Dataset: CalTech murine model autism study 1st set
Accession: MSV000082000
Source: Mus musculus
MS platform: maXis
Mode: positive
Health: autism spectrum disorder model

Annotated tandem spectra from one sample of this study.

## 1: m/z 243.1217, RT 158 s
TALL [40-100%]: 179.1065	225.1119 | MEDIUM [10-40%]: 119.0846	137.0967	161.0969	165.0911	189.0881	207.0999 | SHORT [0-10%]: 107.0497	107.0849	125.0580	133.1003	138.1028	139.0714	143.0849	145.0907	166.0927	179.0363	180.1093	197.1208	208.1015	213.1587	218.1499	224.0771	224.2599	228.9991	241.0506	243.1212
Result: Likely formula C12H18O5 ([M+H]+, ion C12H19O5+). Estimated probability 0.96.
Ranked candidates for C12H18O5 [M+H]+: O=C(O)CCC12CCCCC1(O)OC(=O)CC2, p=10%; O=C(O)CCC1(CCC(=O)O)CCCCC1=O, p=9%; O=C(O)CCCCC1C(=O)CCC1CC(=O)O (in silico), p=7%; CC1CCC(CC(=O)O)C(CCC(=O)O)C1=O, p=5%; 3-[3-(2-carboxyethyl)-2-oxocyclohexyl]propanoic acid, O=C(O)CCC1CCCC(CCC(=O)O)C1=O, p=4%; none of these, p=65%
Fragment ions: 119.0846 C9H11+; 133.1003 C10H13+; 143.0849 C11H11+; 165.0911 C10H13O2+ (C2H6O3 lost); 179.1065 C11H15O2+ (CH2O2 + H2O lost); 225.1119 C12H17O4+ (H2O lost); 243.1212 C12H19O5+ precursor

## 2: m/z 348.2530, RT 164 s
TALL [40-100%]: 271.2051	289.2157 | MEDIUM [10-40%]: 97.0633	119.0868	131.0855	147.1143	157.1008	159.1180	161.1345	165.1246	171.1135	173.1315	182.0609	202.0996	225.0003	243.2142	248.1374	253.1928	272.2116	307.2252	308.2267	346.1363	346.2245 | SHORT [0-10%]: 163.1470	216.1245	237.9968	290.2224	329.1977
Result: Ion formula C21H34NO3+; adduct and structure open. Estimated probability 0.99.
Fragment ions: 131.0855 C10H11+; 157.1008 C12H13+; 163.1470 C12H19+; 173.1315 C13H17+; 271.2051 C19H27O+ (C2H7NO2 lost); 272.2116 C19H28O+•; 289.2157 C19H29O2+ (C2H5NO lost); 307.2252 C19H31O3+ (C2H3N lost)

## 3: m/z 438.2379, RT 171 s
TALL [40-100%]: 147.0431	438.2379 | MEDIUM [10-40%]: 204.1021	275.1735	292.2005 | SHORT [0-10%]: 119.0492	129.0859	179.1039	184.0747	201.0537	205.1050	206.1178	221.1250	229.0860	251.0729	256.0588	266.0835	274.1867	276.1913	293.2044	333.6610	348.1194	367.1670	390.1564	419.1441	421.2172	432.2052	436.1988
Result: [M+H]+ of C25H31N3O4. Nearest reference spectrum Dicoumaroyl Spermidine, O=C(C=Cc1ccc(O)cc1)NCCCCNCCCNC(=O)C=Cc1ccc(O)cc1; the fit is partial, so an isomer is as likely.
Fragment ions: 119.0492 C8H7O+; 147.0431 C9H7O2+; 204.1021 C12H14NO2+; 275.1735 C16H23N2O2+; 292.2005 C16H26N3O2+; 438.2379 C25H32N3O4+ precursor
